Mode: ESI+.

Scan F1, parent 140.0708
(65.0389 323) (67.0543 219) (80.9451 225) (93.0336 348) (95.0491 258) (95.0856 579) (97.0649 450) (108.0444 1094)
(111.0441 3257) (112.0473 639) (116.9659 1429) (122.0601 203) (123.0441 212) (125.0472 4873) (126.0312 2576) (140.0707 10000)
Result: Likely formula C7H9NO2 ([M+H]+, ion C7H10NO2+). Confidence 0.95. Observed at 1.0 min.
Peak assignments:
  65.0389 C5H5+ (C2H5NO2 lost)
  67.0543 C5H7+ (C2H3NO2 lost)
  93.0336 C6H5O+ (CH5NO lost)
  95.0491 C6H7O+ (CH3NO lost)
  97.0649 C6H9O+ (HNCO lost)
  108.0444 C6H6NO+ (CH4O lost)
  111.0441 C6H7O2+ (CH3N lost)
  122.0601 C7H8NO+ (H2O lost)
  123.0441 C7H7O2+ (NH3 lost)
  125.0472 C6H7NO2+•
  140.0707 C7H10NO2+ precursor

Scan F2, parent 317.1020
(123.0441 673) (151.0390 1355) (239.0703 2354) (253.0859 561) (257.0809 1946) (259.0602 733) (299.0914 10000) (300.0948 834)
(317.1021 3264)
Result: Likely formula C17H16O6 ([M+H]+, ion C17H17O6+). Confidence 0.95. Observed at 3.4 min.
Chance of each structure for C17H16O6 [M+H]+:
  COc1cc(O)c2c(O)c3c(cc2c1)CC(CC(C)=O)OC3=O (13%)
  CC1(O)CC(=O)c2c(Cc3cc(O)cc(O)c3)cc(O)cc2O1 (3%)
  other (84%)
Peak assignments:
  123.0441 C7H7O2+ (C10H10O4 lost)
  151.0390 C8H7O3+ (C9H10O3 lost)
  239.0703 C15H11O3+ (C2H6O3 lost)
  253.0859 C16H13O3+ (CH2O2 + H2O lost)
  257.0809 C15H13O4+ (C2H4O2 lost)
  259.0602 C14H11O5+ (C3H6O lost)
  299.0914 C17H15O5+ (H2O lost)
  317.1021 C17H17O6+ precursor

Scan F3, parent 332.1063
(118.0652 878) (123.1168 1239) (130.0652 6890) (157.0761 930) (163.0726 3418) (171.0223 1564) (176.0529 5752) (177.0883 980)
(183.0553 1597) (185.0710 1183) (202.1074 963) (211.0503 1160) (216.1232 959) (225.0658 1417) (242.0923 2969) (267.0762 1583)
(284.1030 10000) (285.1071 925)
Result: Likely formula C16H17N3O3S ([M+H]+, ion C16H18N3O3S+). Likely class: Indoles and derivatives. Confidence 0.96. Observed at 3.6 min.
Chance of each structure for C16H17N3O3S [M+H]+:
  CSC1(Cc2c[nH]c3ccccc23)NC(=O)C(C(C)=O)NC1=O (in silico) (11%)
  CSC1(CO)C(=O)NC(=Cc2c[nH]c3ccccc23)C(=O)N1C (5%)
  other (84%)
Peak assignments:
  118.0652 C8H8N+
  130.0652 C9H8N+
  157.0761 C10H9N2+ (C6H9NO3S lost)
  176.0529 C10H10NS+ (C6H8N2O3 lost)
  183.0553 C11H7N2O+ (C5H11NO2S lost)
  185.0710 C11H9N2O+ (C5H9NO2S lost)
  211.0503 C12H7N2O2+ (C4H11NOS lost)
  225.0658 C13H9N2O2+ (C3H9NOS lost)
  242.0923 C13H12N3O2+ (C3H6OS lost)
  267.0762 C15H11N2O3+ (CH7NS lost)
  284.1030 C15H14N3O3+ (CH4S lost)

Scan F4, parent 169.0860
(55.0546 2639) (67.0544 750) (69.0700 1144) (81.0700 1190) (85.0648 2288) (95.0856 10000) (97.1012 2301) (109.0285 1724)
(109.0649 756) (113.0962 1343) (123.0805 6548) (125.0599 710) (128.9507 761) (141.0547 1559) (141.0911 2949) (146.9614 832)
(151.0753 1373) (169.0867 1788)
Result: Level 3: related to the [M+H]+ ion of 2-(hydroxymethyl)benzoic acid, O=C(O)c1ccccc1CO, with +CH4 (+16.0313 Da). Likely C9H12O3, observed as [M+H]+. The link is tentative. Observed at 2.6 min.
Peak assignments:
  55.0546 C4H7+ (C5H6O3 lost)
  67.0544 C5H7+ (C4H6O3 lost)
  69.0700 C5H9+ (C4H4O3 lost)
  81.0700 C6H9+ (C3H4O3 lost)
  85.0648 C5H9O+ (C4H4O2 lost)
  95.0856 C7H11+ (C2H2O3 lost)
  97.1012 C7H13+ (C2O3 lost)
  109.0285 C6H5O2+ (C3H8O lost)
  109.0649 C7H9O+ (C2H4O2 lost)
  113.0962 C7H13O+ (C2O2 lost)
  123.0805 C8H11O+ (CH2O2 lost)
  125.0599 C7H9O2+ (C2H4O lost)
  141.0911 C8H13O2+ (CO lost)
  151.0753 C9H11O2+ (H2O lost)
  169.0867 C9H13O3+ precursor

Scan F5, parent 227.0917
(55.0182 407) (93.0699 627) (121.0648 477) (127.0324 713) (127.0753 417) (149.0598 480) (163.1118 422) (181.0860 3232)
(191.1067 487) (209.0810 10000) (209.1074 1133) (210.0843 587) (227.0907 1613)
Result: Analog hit: 1-acetyl-2,4-dimethoxybenzene | COc1ccc(C(C)=O)c(OC)c1 | [M+H]+ | delta +46.0055 | +CH2O2. Formula C11H14O5, [M+H]+. Treat the relationship as a lead only. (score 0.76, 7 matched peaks). Observed at 3.3 min.
Peak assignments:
  121.0648 C8H9O+ (C3H6O4 lost)
  149.0598 C9H9O2+ (C2H6O3 lost)
  181.0860 C10H13O3+ (CH2O2 lost)
  209.0810 C11H13O4+ (H2O lost)
  227.0907 C11H15O5+ precursor

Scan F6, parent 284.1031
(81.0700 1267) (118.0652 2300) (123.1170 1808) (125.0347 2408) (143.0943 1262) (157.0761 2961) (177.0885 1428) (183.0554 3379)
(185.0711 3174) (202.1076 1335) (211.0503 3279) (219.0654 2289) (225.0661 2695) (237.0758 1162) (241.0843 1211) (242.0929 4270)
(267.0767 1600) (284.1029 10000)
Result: Ion formula C15H14N3O3+; adduct and structure open. Confidence 1.00. Observed at 3.6 min.
Peak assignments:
  81.0700 C6H9+
  118.0652 C8H8N+ (C7H6N2O3 lost)
  125.0347 C5H5N2O2+ (C10H9NO lost)
  157.0761 C10H9N2+ (C5H5NO3 lost)
  183.0554 C11H7N2O+ (C4H7NO2 lost)
  185.0711 C11H9N2O+ (C4H5NO2 lost)
  211.0503 C12H7N2O2+ (C3H7NO lost)
  225.0661 C13H9N2O2+ (C2H5NO lost)
  241.0843 C13H11N3O2+•
  242.0929 C13H12N3O2+ (C2H2O lost)
  267.0767 C15H11N2O3+ (NH3 lost)
  284.1029 C15H14N3O3+ precursor

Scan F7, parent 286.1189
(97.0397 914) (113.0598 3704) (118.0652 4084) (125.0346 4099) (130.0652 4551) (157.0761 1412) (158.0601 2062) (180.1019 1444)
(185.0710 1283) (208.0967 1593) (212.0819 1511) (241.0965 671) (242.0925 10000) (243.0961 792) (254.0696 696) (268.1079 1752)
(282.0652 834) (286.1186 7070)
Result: Likely formula C15H15N3O3 ([M+H]+, ion C15H16N3O3+). Confidence 0.86. Observed at 2.7 min.
Chance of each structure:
  CC(O)C1NC(=O)C(=Cc2c[nH]c3ccccc23)NC1=O as [M+H]+ (in silico) (11%)
  CC(O)C1NC(=O)C2CC3(O)c4ccccc4NC3N2C1=O as [M+H-H2O]+ (5%)
  3-(3-hydroxypropylamino)-4-(1H-indol-3-yl)pyrrole-2,5-dione, O=C1NC(=O)C(c2c[nH]c3ccccc23)=C1NCCCO as [M+H]+ (4%)
  other (80%)
Peak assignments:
  97.0397 C4H5N2O+ (C11H11NO2 lost)
  113.0598 C6H9O2+ (C9H7N3O lost)
  118.0652 C8H8N+ (C7H8N2O3 lost)
  125.0346 C5H5N2O2+ (C10H11NO lost)
  130.0652 C9H8N+ (C6H8N2O3 lost)
  157.0761 C10H9N2+ (C5H7NO3 lost)
  158.0601 C10H8NO+ (C5H8N2O2 lost)
  185.0710 C11H9N2O+ (C4H7NO2 lost)
  208.0967 C11H14NO3+ (C4H2N2 lost)
  212.0819 C12H10N3O+ (C3H6O2 lost)
  241.0965 C14H13N2O2+ (CH3NO lost)
  242.0925 C13H12N3O2+ (C2H4O lost)
  268.1079 C15H14N3O2+ (H2O lost)
  286.1186 C15H16N3O3+ precursor

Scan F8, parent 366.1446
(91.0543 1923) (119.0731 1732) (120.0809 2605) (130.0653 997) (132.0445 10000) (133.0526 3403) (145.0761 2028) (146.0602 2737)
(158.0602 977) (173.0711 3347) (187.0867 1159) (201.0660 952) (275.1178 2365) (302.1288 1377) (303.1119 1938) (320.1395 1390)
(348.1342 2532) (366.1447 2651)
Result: Likely formula C20H19N3O4 ([M+H]+, ion C20H20N3O4+). Likely class: Carboxylic acids and derivatives. Confidence 0.99. Observed at 2.8 min.
Chance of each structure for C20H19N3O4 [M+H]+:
  Raistrickindole A, O=C1C(Cc2ccccc2)N=C(O)C2CC3(O)c4ccccc4NC3ON12 (19%)
  2R, 3R-dioxeto-Cyclo-(L-Trp-Phe), O=C1NC(CC23OOC2Nc2ccccc23)C(=O)NC1Cc1ccccc1 (9%)
  other (72%)
Peak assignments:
  91.0543 C7H7+
  119.0731 C8H9N+•
  120.0809 C8H10N+
  130.0653 C9H8N+
  132.0445 C8H6NO+
  133.0526 C8H7NO+•
  145.0761 C9H9N2+
  146.0602 C9H8NO+
  158.0602 C10H8NO+
  173.0711 C10H9N2O+ (C10H11NO3 lost)
  187.0867 C11H11N2O+ (C9H9NO3 lost)
  201.0660 C11H9N2O2+ (C9H11NO2 lost)
  275.1178 C18H15N2O+ (C2H5NO3 lost)
  302.1288 C19H16N3O+ (CH2O2 + H2O lost)
  303.1119 C19H15N2O2+ (CH5NO2 lost)
  320.1395 C19H18N3O2+ (CH2O2 lost)
  348.1342 C20H18N3O3+ (H2O lost)
  366.1447 C20H20N3O4+ precursor

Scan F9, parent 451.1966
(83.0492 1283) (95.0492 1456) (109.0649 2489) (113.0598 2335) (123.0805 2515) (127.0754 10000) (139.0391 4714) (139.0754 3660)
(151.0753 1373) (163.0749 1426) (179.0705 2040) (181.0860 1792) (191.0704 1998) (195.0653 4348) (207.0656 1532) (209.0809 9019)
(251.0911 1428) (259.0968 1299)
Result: Likely formula C23H30O9 ([M+H]+, ion C23H31O9+). Confidence 0.82. Observed at 3.7 min.
Peak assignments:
  83.0492 C5H7O+
  95.0492 C6H7O+
  109.0649 C7H9O+
  113.0598 C6H9O2+
  123.0805 C8H11O+
  127.0754 C7H11O2+
  139.0391 C7H7O3+
  139.0754 C8H11O2+
  151.0753 C9H11O2+
  163.0749 C10H11O2+
  179.0705 C10H11O3+
  181.0860 C10H13O3+
  191.0704 C11H11O3+
  195.0653 C10H11O4+
  207.0656 C11H11O4+
  209.0809 C11H13O4+
  251.0911 C13H15O5+
  259.0968 C15H15O4+ (C8H16O5 lost)

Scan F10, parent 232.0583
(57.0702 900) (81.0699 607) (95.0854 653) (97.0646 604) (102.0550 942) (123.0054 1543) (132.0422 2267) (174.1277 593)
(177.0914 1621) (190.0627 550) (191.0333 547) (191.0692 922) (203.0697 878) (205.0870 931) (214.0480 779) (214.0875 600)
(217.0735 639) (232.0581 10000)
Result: Likely formula C10H11NO4 ([M+Na]+, ion C10H11NNaO4+). Confidence 0.98. Observed at 1.7 min.
Peak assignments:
  57.0702 C4H9+ (C6H2NNaO4 lost)
  81.0699 C6H9+ (C4H2NNaO4 lost)
  95.0854 C7H11+ (C3NNaO4 lost)
  97.0646 C6H9O+ (C4H2NNaO3 lost)
  102.0550 C4H8NO2+ (C6H3NaO2 lost)
  123.0054 C4H4NaO3+ (C6H7NO lost)
  132.0422 C6H7NNaO+ (C4H4O3 lost)
  191.0333 C10H7O4+ (H4NNa lost)
  214.0480 C10H9NNaO3+ (H2O lost)
  232.0581 C10H11NNaO4+ precursor

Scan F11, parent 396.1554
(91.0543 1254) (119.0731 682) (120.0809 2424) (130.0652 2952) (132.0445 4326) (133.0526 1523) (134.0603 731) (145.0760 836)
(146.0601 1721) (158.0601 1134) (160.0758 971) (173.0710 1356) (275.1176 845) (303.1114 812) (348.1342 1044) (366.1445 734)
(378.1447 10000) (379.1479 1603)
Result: Likely formula C21H21N3O5 ([M+H]+, ion C21H22N3O5+). Confidence 0.97. Observed at 3.6 min.
Peak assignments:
  91.0543 C7H7+
  120.0809 C8H10N+
  130.0652 C9H8N+
  132.0445 C8H6NO+
  133.0526 C8H7NO+•
  134.0603 C8H8NO+
  145.0760 C9H9N2+
  146.0601 C9H8NO+
  158.0601 C10H8NO+
  160.0758 C10H10NO+
  173.0710 C10H9N2O+
  275.1176 C18H15N2O+ (C3H7NO4 lost)
  348.1342 C20H18N3O3+ (CH4O2 lost)
  366.1445 C20H20N3O4+ (CH2O lost)
  378.1447 C21H20N3O4+ (H2O lost)

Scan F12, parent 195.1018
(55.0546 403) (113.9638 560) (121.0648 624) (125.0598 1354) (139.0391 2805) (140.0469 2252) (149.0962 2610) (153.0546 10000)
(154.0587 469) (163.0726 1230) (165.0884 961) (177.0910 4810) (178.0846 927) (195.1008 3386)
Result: Ion formula C11H15O3+; adduct and structure open. Confidence 0.99. Observed at 2.9 min.
Peak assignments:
  55.0546 C4H7+ (C7H8O3 lost)
  121.0648 C8H9O+ (C3H6O2 lost)
  125.0598 C7H9O2+ (C4H6O lost)
  139.0391 C7H7O3+ (C4H8 lost)
  140.0469 C7H8O3+•
  149.0962 C10H13O+ (CH2O2 lost)
  153.0546 C8H9O3+ (C3H6 lost)
  177.0910 C11H13O2+ (H2O lost)
  195.1008 C11H15O3+ precursor

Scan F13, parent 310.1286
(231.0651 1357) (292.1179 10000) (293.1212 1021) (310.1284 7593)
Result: Likely formula C15H19NO6 ([M+H]+, ion C15H20NO6+). Confidence 0.88. Observed at 3.3 min.
Peak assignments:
  231.0651 C13H11O4+ (C2H9NO2 lost)
  292.1179 C15H18NO5+ (H2O lost)
  310.1284 C15H20NO6+ precursor

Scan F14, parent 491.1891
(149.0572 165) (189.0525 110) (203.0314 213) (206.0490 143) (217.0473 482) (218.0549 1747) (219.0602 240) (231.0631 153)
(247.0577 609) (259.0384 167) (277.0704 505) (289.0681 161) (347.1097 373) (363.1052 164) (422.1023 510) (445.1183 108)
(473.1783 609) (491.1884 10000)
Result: Likely formula C23H32O10 ([M+Na]+, ion C23H32NaO10+). Confidence 0.97. Observed at 3.7 min.
Chance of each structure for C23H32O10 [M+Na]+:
  COc1cc(=O)oc(C=CC(O)C(O)C2OC2C2(C)OC3(C)C(C)OC(C)(C3O)C2O)c1C (in silico) (11%)
  other (89%)
Peak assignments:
  149.0572 C7H10NaO2+
  189.0525 C9H10NaO3+
  203.0314 C9H8NaO4+
  217.0473 C10H10NaO4+
  218.0549 C10H11NaO4+•
  231.0631 C11H12NaO4+
  247.0577 C11H12NaO5+
  277.0704 C14H13O6+
  289.0681 C13H14NaO6+
  347.1097 C16H20NaO7+ (C7H12O3 lost)
  363.1052 C16H20NaO8+ (C7H12O2 lost)
  473.1783 C23H30NaO9+ (H2O lost)
  491.1884 C23H32NaO10+ precursor

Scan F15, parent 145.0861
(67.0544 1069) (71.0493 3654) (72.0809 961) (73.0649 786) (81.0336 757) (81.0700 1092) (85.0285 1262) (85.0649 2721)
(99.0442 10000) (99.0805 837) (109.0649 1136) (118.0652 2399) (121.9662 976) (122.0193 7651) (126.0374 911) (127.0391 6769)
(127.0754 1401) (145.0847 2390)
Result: Likely formula C7H12O3 ([M+H]+, ion C7H13O3+). Confidence 0.97. Observed at 0.7 min.
Chance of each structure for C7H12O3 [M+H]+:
  Ethyl levulinate, CCOC(=O)CCC(C)=O (17%)
  other (83%)
Peak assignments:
  67.0544 C5H7+ (C2H6O3 lost)
  71.0493 C4H7O+ (C3H6O2 lost)
  73.0649 C4H9O+ (C3H4O2 lost)
  81.0336 C5H5O+ (C2H8O2 lost)
  81.0700 C6H9+ (CH2O2 + H2O lost)
  85.0285 C4H5O2+ (C3H8O lost)
  85.0649 C5H9O+ (C2H4O2 lost)
  99.0442 C5H7O2+ (C2H6O lost)
  99.0805 C6H11O+ (CH2O2 lost)
  109.0649 C7H9O+ (2 H2O lost)
  127.0754 C7H11O2+ (H2O lost)
  145.0847 C7H13O3+ precursor

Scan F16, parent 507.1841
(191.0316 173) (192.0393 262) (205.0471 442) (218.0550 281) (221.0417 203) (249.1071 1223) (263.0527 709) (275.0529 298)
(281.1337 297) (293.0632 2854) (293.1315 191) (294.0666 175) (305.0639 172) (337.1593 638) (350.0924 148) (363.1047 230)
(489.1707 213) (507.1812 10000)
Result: Formula only (level 4): ion C20H22F3N10O3+; adduct uncertain. Observed at 3.5 min.
Peak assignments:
  293.1315 C13H15F2N6+
  363.1047 C13H10F3N10+ (C7H12O3 lost)
  489.1707 C20H20F3N10O2+ (H2O lost)
  507.1812 C20H22F3N10O3+ precursor

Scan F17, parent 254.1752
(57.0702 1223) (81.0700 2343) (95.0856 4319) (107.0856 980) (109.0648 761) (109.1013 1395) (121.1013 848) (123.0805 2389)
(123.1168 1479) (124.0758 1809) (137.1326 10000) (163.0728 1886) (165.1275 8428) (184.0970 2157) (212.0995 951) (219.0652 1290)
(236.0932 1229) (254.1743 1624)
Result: Ion formula C14H24NO3+; adduct and structure open. Confidence 1.00. Observed at 3.7 min.
Peak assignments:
  57.0702 C4H9+ (C10H15NO3 lost)
  81.0700 C6H9+ (C8H15NO3 lost)
  95.0856 C7H11+ (C7H13NO3 lost)
  107.0856 C8H11+ (C6H13NO3 lost)
  109.0648 C7H9O+ (C7H15NO2 lost)
  109.1013 C8H13+ (C6H11NO3 lost)
  121.1013 C9H13+ (C5H11NO3 lost)
  123.0805 C8H11O+ (C6H13NO2 lost)
  123.1168 C9H15+ (C5H9NO3 lost)
  124.0758 C7H10NO+ (C7H14O2 lost)
  137.1326 C10H17+ (C4H7NO3 lost)
  165.1275 C11H17O+ (C3H7NO2 lost)
  184.0970 C9H14NO3+ (C5H10 lost)
  254.1743 C14H24NO3+ precursor

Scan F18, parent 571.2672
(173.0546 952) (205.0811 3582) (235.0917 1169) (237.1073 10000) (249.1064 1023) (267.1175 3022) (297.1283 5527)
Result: Ion formula C18H36N12NaO8+; adduct and structure open. Confidence 0.98. Observed at 2.3 min.
Peak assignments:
  267.1175 C8H16N6NaO3+

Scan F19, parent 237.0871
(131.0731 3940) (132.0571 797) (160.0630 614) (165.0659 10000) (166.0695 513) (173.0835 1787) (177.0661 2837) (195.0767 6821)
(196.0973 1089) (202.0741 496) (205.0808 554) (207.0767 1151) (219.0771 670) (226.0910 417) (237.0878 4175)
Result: Ion formula probably C11H13N2O4+. Confidence 0.78. Observed at 1.3 min.
Peak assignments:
  131.0731 C9H9N+•
  165.0659 C8H9N2O2+ (C3H4O2 lost)
  177.0661 C9H9N2O2+ (C2H4O2 lost)
  195.0767 C9H11N2O3+ (C2H2O lost)
  207.0767 C10H11N2O3+ (CH2O lost)
  219.0771 C11H11N2O3+ (H2O lost)
  237.0878 C11H13N2O4+ precursor

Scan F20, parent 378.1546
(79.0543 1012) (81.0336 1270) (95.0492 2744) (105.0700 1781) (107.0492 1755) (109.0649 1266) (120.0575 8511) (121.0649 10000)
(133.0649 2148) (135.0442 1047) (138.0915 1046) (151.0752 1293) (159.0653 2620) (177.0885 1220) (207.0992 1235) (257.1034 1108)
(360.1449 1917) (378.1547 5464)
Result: Ion formula probably C19H24NO7+. Confidence 0.85. Observed at 3.2 min.
Peak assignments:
  79.0543 C6H7+
  81.0336 C5H5O+
  95.0492 C6H7O+
  105.0700 C8H9+
  107.0492 C7H7O+
  109.0649 C7H9O+
  120.0575 C8H8O+•
  121.0649 C8H9O+
  133.0649 C9H9O+
  135.0442 C8H7O2+
  138.0915 C8H12NO+
  151.0752 C9H11O2+
  159.0653 C7H11O4+
  360.1449 C19H22NO6+ (H2O lost)
  378.1547 C19H24NO7+ precursor

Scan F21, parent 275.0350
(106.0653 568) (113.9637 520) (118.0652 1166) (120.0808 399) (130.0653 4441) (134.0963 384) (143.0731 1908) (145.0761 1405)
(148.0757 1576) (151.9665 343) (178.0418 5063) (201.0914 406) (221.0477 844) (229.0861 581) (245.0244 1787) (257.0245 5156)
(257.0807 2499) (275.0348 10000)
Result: Ion formula C11H13Cl2N2O2+; adduct and structure open. Confidence 0.93. Observed at 0.8 min.
Chance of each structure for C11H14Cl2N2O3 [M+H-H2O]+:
  Alpha-n-dichloroacetyl-p-aminophenylserinol, Nc1ccc(C(O)C(CO)NC(=O)C(Cl)Cl)cc1 (30%)
  other (70%)
Peak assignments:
  106.0653 C7H8N+ (C4H5Cl2NO2 lost)
  118.0652 C8H8N+ (C3H5Cl2NO2 lost)
  120.0808 C8H10N+ (C3H3Cl2NO2 lost)
  130.0653 C9H8N+ (C2H5Cl2NO2 lost)
  134.0963 C9H12N+ (C2HCl2NO2 lost)
  143.0731 C10H9N+•
  145.0761 C9H9N2+ (C2H4Cl2O2 lost)
  148.0757 C9H10NO+ (C2H3Cl2NO lost)
  151.9665 C4H4Cl2NO+ (C7H9NO lost)
  178.0418 C10H9ClN+ (CH4ClNO2 lost)
  221.0477 C11H10ClN2O+ (H3ClO lost)
  245.0244 C10H11Cl2N2O+ (CH2O lost)
  257.0245 C11H11Cl2N2O+ (H2O lost)
  275.0348 C11H13Cl2N2O2+ precursor

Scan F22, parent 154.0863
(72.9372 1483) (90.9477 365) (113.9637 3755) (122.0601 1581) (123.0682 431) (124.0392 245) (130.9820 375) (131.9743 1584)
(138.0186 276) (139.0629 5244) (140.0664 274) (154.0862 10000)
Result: Likely formula C8H11NO2 ([M+H]+, ion C8H12NO2+). Confidence 0.96. Observed at 0.6 min.
Chance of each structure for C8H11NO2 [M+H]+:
  2,4-dimethoxyaniline, COc1ccc(N)c(OC)c1 (7%)
  2,5-dimethoxyaniline, COc1ccc(OC)c(N)c1 (6%)
  other (87%)
Peak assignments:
  122.0601 C7H8NO+ (CH4O lost)
  124.0392 C6H6NO2+ (C2H6 lost)
  139.0629 C7H9NO2+•
  154.0862 C8H12NO2+ precursor

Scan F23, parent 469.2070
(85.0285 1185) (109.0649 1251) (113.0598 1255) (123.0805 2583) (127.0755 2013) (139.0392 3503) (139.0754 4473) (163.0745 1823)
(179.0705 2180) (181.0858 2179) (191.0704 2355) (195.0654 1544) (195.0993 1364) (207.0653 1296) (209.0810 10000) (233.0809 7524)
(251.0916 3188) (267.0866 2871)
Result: Ion formula C23H33O10+; adduct and structure open. Confidence 0.97. Observed at 3.2 min.
Peak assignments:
  85.0285 C4H5O2+
  109.0649 C7H9O+
  113.0598 C6H9O2+
  123.0805 C8H11O+
  127.0755 C7H11O2+
  139.0392 C7H7O3+
  139.0754 C8H11O2+
  163.0745 C10H11O2+
  179.0705 C10H11O3+
  181.0858 C10H13O3+
  191.0704 C11H11O3+
  195.0654 C10H11O4+
  207.0653 C11H11O4+
  209.0810 C11H13O4+
  233.0809 C13H13O4+
  251.0916 C13H15O5+
  267.0866 C13H15O6+

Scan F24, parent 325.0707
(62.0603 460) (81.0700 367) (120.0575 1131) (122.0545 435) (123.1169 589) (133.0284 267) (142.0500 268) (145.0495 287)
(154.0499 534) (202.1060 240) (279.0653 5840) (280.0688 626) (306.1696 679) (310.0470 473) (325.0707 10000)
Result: Likely formula C18H12O6 ([M+H]+, ion C18H13O6+). Confidence 0.94. Observed at 3.2 min.
Peak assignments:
  120.0575 C8H8O+•
  133.0284 C8H5O2+ (C10H8O4 lost)
  279.0653 C17H11O4+ (CH2O2 lost)
  325.0707 C18H13O6+ precursor

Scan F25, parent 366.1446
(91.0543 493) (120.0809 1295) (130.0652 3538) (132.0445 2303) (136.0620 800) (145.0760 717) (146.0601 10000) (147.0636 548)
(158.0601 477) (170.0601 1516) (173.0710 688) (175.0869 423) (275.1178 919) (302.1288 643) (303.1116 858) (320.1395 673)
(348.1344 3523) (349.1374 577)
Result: Likely formula C20H19N3O4 ([M+H]+, ion C20H20N3O4+). Confidence 0.82. Observed at 3.4 min.
Chance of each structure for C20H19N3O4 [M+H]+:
  Raistrickindole A, O=C1C(Cc2ccccc2)N=C(O)C2CC3(O)c4ccccc4NC3ON12 (5%)
  O=C1NC(Cc2ccc(O)cc2)C(=O)N2C1CC1(O)c3ccccc3NC21 (4%)
  2R, 3R-dioxeto-Cyclo-(L-Trp-Phe), O=C1NC(CC23OOC2Nc2ccccc23)C(=O)NC1Cc1ccccc1 (3%)
  other (88%)
Peak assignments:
  91.0543 C7H7+
  120.0809 C8H10N+
  130.0652 C9H8N+
  132.0445 C8H6NO+
  145.0760 C9H9N2+
  146.0601 C9H8NO+
  158.0601 C10H8NO+
  170.0601 C11H8NO+ (C9H12N2O3 lost)
  173.0710 C10H9N2O+ (C10H11NO3 lost)
  175.0869 C10H11N2O+ (C10H9NO3 lost)
  275.1178 C18H15N2O+ (C2H5NO3 lost)
  302.1288 C19H16N3O+ (CH2O2 + H2O lost)
  320.1395 C19H18N3O2+ (CH2O2 lost)
  348.1344 C20H18N3O3+ (H2O lost)

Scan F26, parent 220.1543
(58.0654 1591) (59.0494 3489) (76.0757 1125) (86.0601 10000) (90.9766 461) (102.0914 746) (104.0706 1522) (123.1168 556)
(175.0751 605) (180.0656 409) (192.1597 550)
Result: Ion formula C10H22NO4+; adduct and structure open. Confidence 1.00. Observed at 2.2 min.
Peak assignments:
  58.0654 C3H8N+ (C7H14O4 lost)
  59.0494 C3H7O+ (C7H15NO3 lost)
  76.0757 C3H10NO+ (C7H12O3 lost)
  86.0601 C4H8NO+ (C6H14O3 lost)
  102.0914 C5H12NO+ (C5H10O3 lost)
  104.0706 C4H10NO2+ (C6H12O2 lost)
  123.1168 C9H15+ (CH7NO4 lost)
  192.1597 C9H22NO3+ (CO lost)

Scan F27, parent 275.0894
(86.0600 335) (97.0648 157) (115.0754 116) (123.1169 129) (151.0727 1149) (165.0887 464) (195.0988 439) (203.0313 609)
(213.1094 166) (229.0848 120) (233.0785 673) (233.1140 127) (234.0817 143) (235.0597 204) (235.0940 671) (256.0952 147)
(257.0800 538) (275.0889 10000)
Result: Likely formula C13H16O5 ([M+Na]+, ion C13H16NaO5+). Confidence 0.97. Observed at 3.1 min.
Peak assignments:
  97.0648 C6H9O+ (C7H7NaO4 lost)
  115.0754 C6H11O2+ (C7H5NaO3 lost)
  123.1169 C9H15+ (C4HNaO5 lost)
  151.0727 C7H12NaO2+ (C6H4O3 lost)
  203.0313 C9H8NaO4+ (C4H8O lost)
  233.0785 C11H14NaO4+ (C2H2O lost)
  275.0889 C13H16NaO5+ precursor

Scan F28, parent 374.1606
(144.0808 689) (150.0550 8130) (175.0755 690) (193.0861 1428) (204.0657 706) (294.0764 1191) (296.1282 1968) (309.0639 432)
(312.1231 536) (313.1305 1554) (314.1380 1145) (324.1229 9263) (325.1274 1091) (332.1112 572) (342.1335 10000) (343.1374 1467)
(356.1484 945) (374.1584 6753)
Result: Likely formula C20H23NO6 ([M+H]+, ion C20H24NO6+). Confidence 0.96. Observed at 3.5 min.
Peak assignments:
  144.0808 C10H10N+
  150.0550 C8H8NO2+
  175.0755 C11H11O2+ (C9H13NO4 lost)
  193.0861 C11H13O3+ (C9H11NO3 lost)
  204.0657 C11H10NO3+ (C9H14O3 lost)
  294.0764 C17H12NO4+ (C3H12O2 lost)
  296.1282 C18H18NO3+ (C2H6O3 lost)
  312.1231 C18H18NO4+ (C2H6O2 lost)
  313.1305 C18H19NO4+•
  314.1380 C18H20NO4+ (C2H4O2 lost)
  324.1229 C19H18NO4+ (CH6O2 lost)
  342.1335 C19H20NO5+ (CH4O lost)
  356.1484 C20H22NO5+ (H2O lost)
  374.1584 C20H24NO6+ precursor

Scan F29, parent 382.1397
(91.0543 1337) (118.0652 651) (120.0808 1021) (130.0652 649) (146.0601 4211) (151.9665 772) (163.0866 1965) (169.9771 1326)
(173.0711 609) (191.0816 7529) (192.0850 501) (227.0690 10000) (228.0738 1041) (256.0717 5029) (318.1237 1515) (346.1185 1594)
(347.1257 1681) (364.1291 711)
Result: Likely formula C20H19N3O5 ([M+H]+, ion C20H20N3O5+). Confidence 0.98. Observed at 3.5 min.
Peak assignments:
  91.0543 C7H7+
  118.0652 C8H8N+
  120.0808 C8H10N+
  130.0652 C9H8N+
  146.0601 C9H8NO+
  163.0866 C9H11N2O+
  173.0711 C10H9N2O+
  191.0816 C10H11N2O2+ (C10H9NO3 lost)
  227.0690 C12H9N3O2+•
  256.0717 C13H10N3O3+ (C7H10O2 lost)
  318.1237 C19H16N3O2+ (CH2O2 + H2O lost)
  346.1185 C20H16N3O3+ (2 H2O lost)
  347.1257 C20H17N3O3+•
  364.1291 C20H18N3O4+ (H2O lost)

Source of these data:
Organism listed for the study: Alternaria
MS platform: Q Exactive
Time: 3 weeks
Extract: ethyl acetate
Method: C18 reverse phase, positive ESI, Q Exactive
Material: fungal culture extract
Project: Chemical and Genetic Fungal Diversity
Accession: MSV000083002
